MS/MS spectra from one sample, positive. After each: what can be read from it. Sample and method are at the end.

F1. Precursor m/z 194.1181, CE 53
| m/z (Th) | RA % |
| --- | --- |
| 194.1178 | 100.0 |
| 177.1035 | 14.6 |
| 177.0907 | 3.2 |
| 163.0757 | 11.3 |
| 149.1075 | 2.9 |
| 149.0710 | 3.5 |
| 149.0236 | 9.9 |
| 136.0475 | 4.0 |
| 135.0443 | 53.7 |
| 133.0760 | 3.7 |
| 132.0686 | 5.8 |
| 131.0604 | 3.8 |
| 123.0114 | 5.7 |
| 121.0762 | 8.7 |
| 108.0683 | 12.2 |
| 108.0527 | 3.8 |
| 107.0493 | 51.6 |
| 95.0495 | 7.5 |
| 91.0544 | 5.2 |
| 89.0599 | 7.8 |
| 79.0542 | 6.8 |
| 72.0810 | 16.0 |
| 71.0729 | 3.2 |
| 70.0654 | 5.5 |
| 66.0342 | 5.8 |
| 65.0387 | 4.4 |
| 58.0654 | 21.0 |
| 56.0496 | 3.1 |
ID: Main product ions: 163.0757 C10H11O2+, 135.0443 C8H7O2+, 107.0493 C7H7O+, 95.0495 C6H7O+, 72.0810 C4H10N+, 58.0654 C3H8N+. Composition C11H16NO2+; not identified further. Confidence 1.00. tR 1359 s.

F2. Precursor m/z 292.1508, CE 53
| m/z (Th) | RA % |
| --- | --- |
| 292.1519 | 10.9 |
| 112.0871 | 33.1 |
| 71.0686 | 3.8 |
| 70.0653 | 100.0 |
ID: Composition C11H22N3O6+; not identified further. This ion alone may not settle the call. Confidence 0.95. tR 1359 s.

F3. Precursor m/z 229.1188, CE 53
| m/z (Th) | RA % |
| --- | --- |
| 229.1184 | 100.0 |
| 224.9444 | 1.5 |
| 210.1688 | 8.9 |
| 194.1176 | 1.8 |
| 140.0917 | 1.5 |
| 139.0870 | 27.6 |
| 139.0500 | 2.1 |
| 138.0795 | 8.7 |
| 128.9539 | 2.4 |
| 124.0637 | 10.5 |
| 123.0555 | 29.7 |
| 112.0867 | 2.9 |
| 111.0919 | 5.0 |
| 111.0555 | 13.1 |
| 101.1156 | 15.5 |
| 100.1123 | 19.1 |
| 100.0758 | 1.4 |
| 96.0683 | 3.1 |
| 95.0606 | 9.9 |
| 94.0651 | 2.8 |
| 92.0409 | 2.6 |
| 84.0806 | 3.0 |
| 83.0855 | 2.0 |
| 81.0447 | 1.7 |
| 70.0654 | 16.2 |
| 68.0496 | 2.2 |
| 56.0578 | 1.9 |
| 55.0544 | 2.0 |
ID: Assigned ions: 139.0870 C7H11N2O+, 123.0555 C6H7N2O+, 100.1123 C6H14N+. Composition C10H17N2O4+; not identified further. Confidence 0.96. tR 1359 s.

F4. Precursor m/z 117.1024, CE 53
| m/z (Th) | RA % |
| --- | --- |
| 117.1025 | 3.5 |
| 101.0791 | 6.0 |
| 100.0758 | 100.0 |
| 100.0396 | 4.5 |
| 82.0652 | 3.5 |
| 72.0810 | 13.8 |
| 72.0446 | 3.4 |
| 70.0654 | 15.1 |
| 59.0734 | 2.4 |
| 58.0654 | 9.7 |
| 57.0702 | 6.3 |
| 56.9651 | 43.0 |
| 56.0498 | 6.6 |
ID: Composition C5H13N2O+; not identified further. Confidence 1.00. tR 1361 s.
Structure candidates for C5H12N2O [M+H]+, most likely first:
- N-monoacetylalkane-alpha,omega-diamine, CC(=O)NCCCN (0.10)
- something else (0.90)

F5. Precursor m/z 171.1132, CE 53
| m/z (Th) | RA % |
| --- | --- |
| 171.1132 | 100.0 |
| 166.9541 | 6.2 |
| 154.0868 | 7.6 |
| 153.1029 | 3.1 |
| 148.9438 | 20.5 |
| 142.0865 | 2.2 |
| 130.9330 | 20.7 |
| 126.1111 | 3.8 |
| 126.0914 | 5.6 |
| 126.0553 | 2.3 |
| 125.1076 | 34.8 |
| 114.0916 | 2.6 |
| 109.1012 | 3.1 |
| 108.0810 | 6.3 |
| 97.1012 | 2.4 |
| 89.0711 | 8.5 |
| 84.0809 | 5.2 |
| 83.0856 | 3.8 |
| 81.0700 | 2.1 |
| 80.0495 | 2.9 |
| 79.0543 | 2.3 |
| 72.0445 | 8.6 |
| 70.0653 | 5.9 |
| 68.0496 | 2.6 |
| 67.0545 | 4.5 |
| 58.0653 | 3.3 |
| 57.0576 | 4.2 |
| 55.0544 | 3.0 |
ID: Fragment formulas: 154.0868 C8H12NO2+, 125.1076 C7H13N2+, 89.0711 C3H9N2O+, 72.0445 C3H6NO+. Composition C8H15N2O2+; not identified further. Likely class: Carboxylic acids and derivatives. Confidence 0.99. tR 1362 s.

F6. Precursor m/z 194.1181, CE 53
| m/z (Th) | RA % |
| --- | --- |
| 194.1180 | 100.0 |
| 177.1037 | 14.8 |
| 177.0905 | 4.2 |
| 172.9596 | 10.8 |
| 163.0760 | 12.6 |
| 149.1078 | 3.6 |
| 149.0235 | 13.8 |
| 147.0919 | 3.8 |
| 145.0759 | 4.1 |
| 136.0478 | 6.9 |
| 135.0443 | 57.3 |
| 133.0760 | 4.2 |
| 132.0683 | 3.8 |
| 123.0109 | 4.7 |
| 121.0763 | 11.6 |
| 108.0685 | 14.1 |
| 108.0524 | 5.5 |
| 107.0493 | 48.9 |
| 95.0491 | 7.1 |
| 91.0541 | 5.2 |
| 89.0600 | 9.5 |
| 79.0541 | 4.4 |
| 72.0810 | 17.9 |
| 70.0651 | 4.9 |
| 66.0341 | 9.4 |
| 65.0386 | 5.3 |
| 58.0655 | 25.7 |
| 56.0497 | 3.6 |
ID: Assigned ions: 135.0443 C8H7O2+, 107.0493 C7H7O+. Composition C11H16NO2+; not identified further. Confidence 0.97. tR 1362 s.

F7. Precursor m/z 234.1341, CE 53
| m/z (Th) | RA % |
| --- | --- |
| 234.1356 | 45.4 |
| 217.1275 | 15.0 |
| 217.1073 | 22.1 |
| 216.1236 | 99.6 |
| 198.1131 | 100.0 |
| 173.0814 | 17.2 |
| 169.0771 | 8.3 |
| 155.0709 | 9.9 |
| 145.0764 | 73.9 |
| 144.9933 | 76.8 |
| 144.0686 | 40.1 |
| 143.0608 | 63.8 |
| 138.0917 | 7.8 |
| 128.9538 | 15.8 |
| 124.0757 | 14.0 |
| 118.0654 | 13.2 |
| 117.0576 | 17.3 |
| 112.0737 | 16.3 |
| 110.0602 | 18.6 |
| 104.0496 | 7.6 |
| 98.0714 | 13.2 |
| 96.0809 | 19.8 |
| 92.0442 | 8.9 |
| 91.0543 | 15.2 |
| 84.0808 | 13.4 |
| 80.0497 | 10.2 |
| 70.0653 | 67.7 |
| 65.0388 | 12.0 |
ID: Assigned ions: 216.1236 C10H18NO4+, 198.1131 C10H16NO3+, 70.0653 C4H8N+. C10H20NO5+; most likely C10H19NO5 as [M+H]+. No structure assigned. Confidence 0.91. tR 1363 s.

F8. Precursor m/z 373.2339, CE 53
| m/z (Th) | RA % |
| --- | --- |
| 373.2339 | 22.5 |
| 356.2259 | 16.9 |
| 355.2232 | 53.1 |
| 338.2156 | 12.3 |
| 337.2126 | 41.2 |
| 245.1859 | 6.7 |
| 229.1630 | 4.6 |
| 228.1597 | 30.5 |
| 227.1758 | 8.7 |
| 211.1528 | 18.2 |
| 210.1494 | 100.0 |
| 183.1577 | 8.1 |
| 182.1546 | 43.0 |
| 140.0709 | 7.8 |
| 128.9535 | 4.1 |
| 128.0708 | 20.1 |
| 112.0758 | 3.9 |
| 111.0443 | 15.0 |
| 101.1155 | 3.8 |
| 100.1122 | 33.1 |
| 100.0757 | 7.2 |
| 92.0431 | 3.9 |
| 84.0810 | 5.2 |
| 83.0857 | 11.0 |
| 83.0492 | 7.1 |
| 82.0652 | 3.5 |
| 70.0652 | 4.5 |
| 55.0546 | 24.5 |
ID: Fragment formulas: 355.2232 C18H31N2O5+, 210.1494 C12H20NO2+. C18H33N2O6+; most likely C18H32N2O6 as [M+H]+. No structure assigned. Confidence 0.98. tR 1364 s.
Structure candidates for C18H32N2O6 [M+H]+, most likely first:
- O=C(O)CCCCC(=O)NCCCCCCNC(=O)CCCCC(=O)O (0.62)
- something else (0.38)

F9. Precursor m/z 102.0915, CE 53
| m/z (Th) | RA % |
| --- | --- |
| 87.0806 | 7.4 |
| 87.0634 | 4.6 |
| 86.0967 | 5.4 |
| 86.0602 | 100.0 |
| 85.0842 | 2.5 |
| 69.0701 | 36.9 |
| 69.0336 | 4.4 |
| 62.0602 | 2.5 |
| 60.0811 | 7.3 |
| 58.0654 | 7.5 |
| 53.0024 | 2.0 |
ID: Peaks explained: 86.0602 C4H8NO+, 60.0811 C3H10N+, 58.0654 C3H8N+. Composition C5H12NO+; not identified further. Confidence 0.93. tR 1365 s.

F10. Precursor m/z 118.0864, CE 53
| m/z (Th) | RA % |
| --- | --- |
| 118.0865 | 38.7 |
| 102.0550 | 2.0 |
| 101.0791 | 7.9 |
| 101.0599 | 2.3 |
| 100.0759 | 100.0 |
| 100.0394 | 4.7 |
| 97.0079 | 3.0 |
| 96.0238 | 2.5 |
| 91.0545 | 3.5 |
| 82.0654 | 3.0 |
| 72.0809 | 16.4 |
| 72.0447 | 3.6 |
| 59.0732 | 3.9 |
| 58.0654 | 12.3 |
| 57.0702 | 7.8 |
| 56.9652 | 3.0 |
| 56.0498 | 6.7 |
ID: Assigned ions: 100.0759 C5H10NO+, 72.0809 C4H10N+, 58.0654 C3H8N+, 57.0702 C4H9+, 56.0498 C3H6N+. Composition C5H12NO2+; not identified further. Confidence 1.00. tR 1365 s.

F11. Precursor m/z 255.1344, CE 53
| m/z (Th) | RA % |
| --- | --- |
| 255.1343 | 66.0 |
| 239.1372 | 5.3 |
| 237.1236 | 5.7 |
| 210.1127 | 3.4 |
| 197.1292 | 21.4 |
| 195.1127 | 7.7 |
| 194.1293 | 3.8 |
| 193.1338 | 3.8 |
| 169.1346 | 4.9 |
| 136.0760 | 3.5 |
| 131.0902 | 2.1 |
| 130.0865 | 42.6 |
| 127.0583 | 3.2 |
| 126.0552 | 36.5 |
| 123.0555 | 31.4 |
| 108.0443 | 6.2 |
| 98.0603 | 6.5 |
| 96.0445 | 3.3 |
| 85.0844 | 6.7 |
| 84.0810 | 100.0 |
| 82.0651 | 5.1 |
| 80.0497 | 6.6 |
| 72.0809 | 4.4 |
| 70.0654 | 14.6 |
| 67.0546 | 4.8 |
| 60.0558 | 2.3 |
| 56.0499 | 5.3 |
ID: Fragments: 197.1292 C10H17N2O2+, 130.0865 C6H12NO2+, 126.0552 C6H8NO2+, 123.0555 C6H7N2O+, 84.0810 C5H10N+, 70.0654 C4H8N+. Composition C12H19N2O4+; not identified further. Likely class: Carboxylic acids and derivatives. Confidence 1.00. tR 1366 s.
Structure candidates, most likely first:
- NC(CCCC[n+]1cc(O)cc(CO)c1)C(=O)O as [M]+ (0.12)
- Pyridosine, Cc1cc(=O)c(O)cn1CCCCC(N)C(=O)O as [M+H]+ (0.10)
- Cc1c(O)c(=O)ccn1CCCCC(N)C(=O)O as [M+H]+ (0.04)
- something else (0.74)

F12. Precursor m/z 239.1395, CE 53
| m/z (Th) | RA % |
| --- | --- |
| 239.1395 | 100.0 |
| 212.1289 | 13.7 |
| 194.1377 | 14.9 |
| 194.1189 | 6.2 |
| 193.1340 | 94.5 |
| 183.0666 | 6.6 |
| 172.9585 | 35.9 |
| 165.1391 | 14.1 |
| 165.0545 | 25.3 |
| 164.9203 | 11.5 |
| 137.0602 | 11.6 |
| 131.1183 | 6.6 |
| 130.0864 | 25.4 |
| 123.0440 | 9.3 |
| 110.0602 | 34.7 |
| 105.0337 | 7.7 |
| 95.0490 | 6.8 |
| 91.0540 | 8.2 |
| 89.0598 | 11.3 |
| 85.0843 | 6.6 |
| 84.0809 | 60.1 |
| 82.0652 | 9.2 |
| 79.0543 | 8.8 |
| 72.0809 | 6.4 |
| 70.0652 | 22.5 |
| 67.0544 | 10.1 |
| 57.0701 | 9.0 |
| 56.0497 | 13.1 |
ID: Fragment formulas: 193.1340 C11H17N2O+, 130.0864 C6H12NO2+, 110.0602 C6H8NO+, 84.0809 C5H10N+. Composition C12H19N2O3+; not identified further. Confidence 0.98. tR 1366 s.

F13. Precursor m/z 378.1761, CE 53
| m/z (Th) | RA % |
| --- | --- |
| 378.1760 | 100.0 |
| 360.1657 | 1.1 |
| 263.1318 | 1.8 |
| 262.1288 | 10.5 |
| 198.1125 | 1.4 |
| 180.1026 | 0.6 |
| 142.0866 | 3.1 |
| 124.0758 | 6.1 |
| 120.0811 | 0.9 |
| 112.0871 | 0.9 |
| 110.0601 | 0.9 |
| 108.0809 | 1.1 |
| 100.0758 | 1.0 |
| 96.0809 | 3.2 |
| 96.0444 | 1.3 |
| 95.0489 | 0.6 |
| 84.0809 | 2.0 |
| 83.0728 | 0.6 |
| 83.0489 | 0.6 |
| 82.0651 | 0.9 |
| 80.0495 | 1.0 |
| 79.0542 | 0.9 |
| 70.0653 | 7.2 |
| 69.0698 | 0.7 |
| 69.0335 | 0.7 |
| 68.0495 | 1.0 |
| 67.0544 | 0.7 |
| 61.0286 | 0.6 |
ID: Peaks explained: 262.1288 C11H20NO6+, 70.0653 C4H8N+. Best ion formula, uncertain: C16H28NO9+. Confidence 0.83. tR 1367 s.

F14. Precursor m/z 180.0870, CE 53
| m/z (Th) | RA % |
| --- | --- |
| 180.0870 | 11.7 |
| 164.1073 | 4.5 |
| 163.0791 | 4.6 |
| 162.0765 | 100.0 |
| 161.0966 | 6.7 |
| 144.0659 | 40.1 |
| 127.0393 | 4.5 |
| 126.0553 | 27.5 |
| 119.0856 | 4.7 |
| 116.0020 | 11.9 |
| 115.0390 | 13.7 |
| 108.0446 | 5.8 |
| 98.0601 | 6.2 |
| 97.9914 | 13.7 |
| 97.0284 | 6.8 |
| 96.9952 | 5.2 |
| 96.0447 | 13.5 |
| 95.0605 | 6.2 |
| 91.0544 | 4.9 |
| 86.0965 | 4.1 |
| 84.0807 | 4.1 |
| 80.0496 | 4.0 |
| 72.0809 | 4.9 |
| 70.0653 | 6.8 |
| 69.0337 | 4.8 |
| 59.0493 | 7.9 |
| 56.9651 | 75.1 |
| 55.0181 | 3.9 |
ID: Fragment formulas: 162.0765 C6H12NO4+, 144.0659 C6H10NO3+, 126.0553 C6H8NO2+, 115.0390 C5H7O3+. C6H14NO5+; most likely C6H13NO5 as [M+H]+. No structure assigned. Confidence 0.96. tR 1369 s.
Structure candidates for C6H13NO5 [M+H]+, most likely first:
- Glucosamine, NC1C(O)OC(CO)C(O)C1O (0.07)
- 3-amino-3-deoxy-glucopyranose, NC1C(O)C(O)OC(CO)C1O (0.07)
- 6-iminohexane-1,2,3,4,5-pentol, N=CC(O)C(O)C(O)C(O)CO (0.07)
- 2-amino-3,4,5,6-tetrahydroxyhexanal, NC(C=O)C(O)C(O)C(O)CO (0.05)
- something else (0.74)

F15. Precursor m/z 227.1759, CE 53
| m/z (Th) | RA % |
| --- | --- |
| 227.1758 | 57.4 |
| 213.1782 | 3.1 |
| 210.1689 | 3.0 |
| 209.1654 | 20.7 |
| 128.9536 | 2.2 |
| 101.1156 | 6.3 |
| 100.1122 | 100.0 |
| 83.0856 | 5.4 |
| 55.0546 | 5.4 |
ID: Fragments: 209.1654 C12H21N2O+, 100.1122 C6H14N+, 83.0856 C6H11+, 55.0546 C4H7+. Composition C12H23N2O2+; not identified further. Confidence 1.00. tR 1369 s.

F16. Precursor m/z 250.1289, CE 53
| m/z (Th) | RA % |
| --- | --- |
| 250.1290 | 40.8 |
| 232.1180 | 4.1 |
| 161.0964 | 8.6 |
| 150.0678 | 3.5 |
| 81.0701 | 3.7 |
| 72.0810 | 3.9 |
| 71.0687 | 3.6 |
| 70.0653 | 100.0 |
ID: Peaks explained: 232.1180 C10H18NO5+, 70.0653 C4H8N+. C10H20NO6+; most likely C10H19NO6 as [M+H]+. No structure assigned. Confidence 0.86. tR 1370 s.

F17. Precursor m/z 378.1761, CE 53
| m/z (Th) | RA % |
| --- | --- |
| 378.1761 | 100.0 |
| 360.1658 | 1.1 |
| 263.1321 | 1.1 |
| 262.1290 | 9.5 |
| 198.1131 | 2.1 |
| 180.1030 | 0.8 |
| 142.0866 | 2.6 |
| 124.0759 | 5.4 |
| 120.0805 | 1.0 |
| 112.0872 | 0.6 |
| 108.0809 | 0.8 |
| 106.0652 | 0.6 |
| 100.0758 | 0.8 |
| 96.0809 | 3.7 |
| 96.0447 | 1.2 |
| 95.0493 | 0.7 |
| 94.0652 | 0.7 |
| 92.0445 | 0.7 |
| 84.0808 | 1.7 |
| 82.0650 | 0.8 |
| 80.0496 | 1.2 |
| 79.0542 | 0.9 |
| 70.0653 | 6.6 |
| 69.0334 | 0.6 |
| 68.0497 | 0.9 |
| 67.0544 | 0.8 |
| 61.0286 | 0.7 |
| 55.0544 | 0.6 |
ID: Peaks explained: 262.1290 C11H20NO6+, 124.0759 C7H10NO+, 70.0653 C4H8N+. Best ion formula, uncertain: C16H28NO9+. Confidence 0.83. tR 1370 s.

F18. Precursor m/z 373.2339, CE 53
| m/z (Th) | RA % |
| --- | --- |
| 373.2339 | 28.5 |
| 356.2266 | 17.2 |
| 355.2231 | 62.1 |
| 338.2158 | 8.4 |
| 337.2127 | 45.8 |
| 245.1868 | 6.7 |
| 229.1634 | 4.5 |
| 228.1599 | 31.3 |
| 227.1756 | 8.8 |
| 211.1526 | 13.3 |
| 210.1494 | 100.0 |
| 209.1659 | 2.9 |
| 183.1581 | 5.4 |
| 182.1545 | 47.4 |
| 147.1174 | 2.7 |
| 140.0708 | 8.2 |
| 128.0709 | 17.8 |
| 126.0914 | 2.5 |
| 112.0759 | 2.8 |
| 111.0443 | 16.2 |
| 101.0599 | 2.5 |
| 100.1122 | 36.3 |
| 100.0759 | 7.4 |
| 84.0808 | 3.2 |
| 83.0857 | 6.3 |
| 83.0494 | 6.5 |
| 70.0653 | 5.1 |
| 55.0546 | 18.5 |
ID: C18H33N2O6+; most likely C18H32N2O6 as [M+H]+. No structure assigned. Confidence 0.98. tR 1370 s.
Structure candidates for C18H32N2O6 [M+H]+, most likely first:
- O=C(O)CCCCC(=O)NCCCCCCNC(=O)CCCCC(=O)O (0.62)
- something else (0.38)

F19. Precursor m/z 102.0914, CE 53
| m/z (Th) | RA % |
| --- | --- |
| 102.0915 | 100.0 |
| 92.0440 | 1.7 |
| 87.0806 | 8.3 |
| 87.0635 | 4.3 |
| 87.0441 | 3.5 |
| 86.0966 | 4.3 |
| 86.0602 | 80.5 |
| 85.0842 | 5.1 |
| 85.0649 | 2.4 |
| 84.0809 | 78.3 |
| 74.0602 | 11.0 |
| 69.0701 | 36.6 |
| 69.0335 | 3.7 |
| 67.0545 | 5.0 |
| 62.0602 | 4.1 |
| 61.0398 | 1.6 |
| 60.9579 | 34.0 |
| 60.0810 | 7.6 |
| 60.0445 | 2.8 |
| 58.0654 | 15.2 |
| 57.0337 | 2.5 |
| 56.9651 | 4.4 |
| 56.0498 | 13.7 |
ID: Assigned ions: 86.0602 C4H8NO+, 84.0809 C5H10N+, 74.0602 C3H8NO+, 60.0810 C3H10N+, 58.0654 C3H8N+, 56.0498 C3H6N+. Composition C5H12NO+; not identified further. Confidence 0.98. tR 1373 s.

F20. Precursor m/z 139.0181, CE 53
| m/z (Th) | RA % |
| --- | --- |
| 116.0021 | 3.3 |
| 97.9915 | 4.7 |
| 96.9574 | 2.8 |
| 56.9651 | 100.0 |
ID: Unknown. tR 1375 s.

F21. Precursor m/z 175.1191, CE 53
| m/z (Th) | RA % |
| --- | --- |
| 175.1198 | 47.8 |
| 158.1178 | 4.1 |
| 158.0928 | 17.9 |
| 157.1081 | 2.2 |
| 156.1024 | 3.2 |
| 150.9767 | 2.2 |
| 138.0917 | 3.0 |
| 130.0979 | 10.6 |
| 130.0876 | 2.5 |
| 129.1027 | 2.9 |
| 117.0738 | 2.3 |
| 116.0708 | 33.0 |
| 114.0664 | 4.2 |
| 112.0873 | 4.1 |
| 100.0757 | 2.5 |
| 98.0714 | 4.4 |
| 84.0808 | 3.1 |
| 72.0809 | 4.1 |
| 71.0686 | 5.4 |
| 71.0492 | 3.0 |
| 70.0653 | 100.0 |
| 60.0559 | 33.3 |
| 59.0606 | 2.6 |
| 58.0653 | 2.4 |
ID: Fragments: 158.0928 C6H12N3O2+, 130.0979 C5H12N3O+, 116.0708 C5H10NO2+, 70.0653 C4H8N+. Formula C6H14N4O2, ion [M+H]+. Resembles Arginine (OC(=O)C(N)CCCNC(=N)N) but not peak for peak; possibly an isomer. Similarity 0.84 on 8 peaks. tR 1375 s.

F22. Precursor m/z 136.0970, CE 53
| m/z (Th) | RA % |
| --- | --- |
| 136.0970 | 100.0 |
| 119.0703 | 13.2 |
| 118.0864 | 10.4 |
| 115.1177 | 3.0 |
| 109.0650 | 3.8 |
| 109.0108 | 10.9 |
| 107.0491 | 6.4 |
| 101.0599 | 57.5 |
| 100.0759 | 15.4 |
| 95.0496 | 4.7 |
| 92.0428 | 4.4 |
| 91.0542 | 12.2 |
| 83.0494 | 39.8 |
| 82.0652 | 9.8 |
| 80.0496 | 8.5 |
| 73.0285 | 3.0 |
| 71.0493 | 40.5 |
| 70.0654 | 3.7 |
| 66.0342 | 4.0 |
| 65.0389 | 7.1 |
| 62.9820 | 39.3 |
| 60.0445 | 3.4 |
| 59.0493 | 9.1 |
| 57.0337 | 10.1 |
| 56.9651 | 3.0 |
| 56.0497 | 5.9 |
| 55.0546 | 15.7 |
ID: Assigned ions: 101.0599 C5H9O2+, 83.0494 C5H7O+, 71.0493 C4H7O+. C5H14NO3+; most likely C5H13NO3 as [M+H]+. No structure assigned. Confidence 0.96. tR 1376 s.

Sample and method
Organism listed for the study: Mus musculus
Instrument: Thermo Q Exactive Orbitrap
Study design: Germ-free NOD mice were colonized with stool microbiota from human trial participants who did or did not respond to short-chain fatty acid biotherapy. Stool metabolomes of the pups were compared between mice receiving responder and non-responder microbiota.
Run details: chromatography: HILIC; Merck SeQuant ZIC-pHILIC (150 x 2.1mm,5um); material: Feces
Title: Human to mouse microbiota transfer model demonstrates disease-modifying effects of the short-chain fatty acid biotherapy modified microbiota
